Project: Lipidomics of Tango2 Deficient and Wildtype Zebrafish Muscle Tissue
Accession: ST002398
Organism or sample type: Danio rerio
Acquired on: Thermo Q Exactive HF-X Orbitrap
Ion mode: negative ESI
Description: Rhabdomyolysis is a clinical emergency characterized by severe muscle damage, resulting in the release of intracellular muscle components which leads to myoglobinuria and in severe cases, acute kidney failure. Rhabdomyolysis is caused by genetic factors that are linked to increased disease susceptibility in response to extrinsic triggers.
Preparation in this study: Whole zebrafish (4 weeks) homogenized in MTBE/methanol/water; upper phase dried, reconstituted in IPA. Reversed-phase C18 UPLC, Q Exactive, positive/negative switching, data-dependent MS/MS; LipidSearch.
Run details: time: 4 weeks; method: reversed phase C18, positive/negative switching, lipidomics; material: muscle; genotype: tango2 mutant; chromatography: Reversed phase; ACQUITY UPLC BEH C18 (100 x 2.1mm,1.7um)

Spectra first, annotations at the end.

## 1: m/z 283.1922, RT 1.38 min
[283.192, 100] [C16H27O4- precursor]
[239.202, 33] [C15H27O2-]
[265.181, 26] [C16H25O3-]
[239.166, 8] [C14H23O3-]
[57.034, 7]
[87.008, 7]
[59.013, 5]
[73.028, 5]
[221.191, 5] [C15H25O-]
[197.028, 4]
[211.170, 4] [C13H23O2-]
[198.036, 3]
[113.060, 3]
[97.065, 3]
## 2: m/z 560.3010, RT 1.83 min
[275.202, 100] [C18H27O2-]
[215.102, 62]
[215.076, 19] [C16H9N-•]
[60.919, 11]
[540.040, 11]
[60.916, 10]
[162.838, 8]
[500.279, 8] [C25H43NO7P-]
[231.212, 7] [C17H27-]
[153.820, 7]
[78.958, 7]
[491.044, 7]
[242.079, 7]
[160.841, 6]
## 3: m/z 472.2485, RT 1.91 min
[275.202, 100] [C18H27O2-]
[160.842, 16]
[231.213, 10] [C17H27-]
[311.171, 6]
[214.049, 6] [C5H13NO6P-]
[452.023, 6]
[78.958, 6]
[196.039, 5] [C5H11NO5P-]
[59.013, 5]
[107.123, 4]
[392.388, 4]
## 4: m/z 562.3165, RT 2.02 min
[277.218, 100] [C18H29O2-]
[215.256, 9]
[502.299, 7] [C25H45NO7P-]
[242.080, 3]
[162.840, 2]
[160.842, 2]
## 5: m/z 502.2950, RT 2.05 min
[277.218, 100] [C18H29O2-]
[78.958, 4]
[242.081, 2]

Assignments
1 (283.1922): The ion is C16H27O4-.
2 (560.3010): [M+HCOO]- of LPC 18:4, C26H46NO7P (rule-based lipid annotation).
3 (472.2485): Level 3: LPE 18:4 | C23H40NO7P | [M-H]-.
4 (562.3165): Level 3: LPC 18:3 | C26H48NO7P | [M+HCOO]-.
5 (502.2950): Likely formula C25H46NO7P ([M-H]-, ion C25H45NO7P-).
Possible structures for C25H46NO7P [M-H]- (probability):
- 43% CCC=CCC=CCC=CCCCCCCCC(=O)OCC(O)COP(=O)(O)OCCN(C)C
- 57% not listed
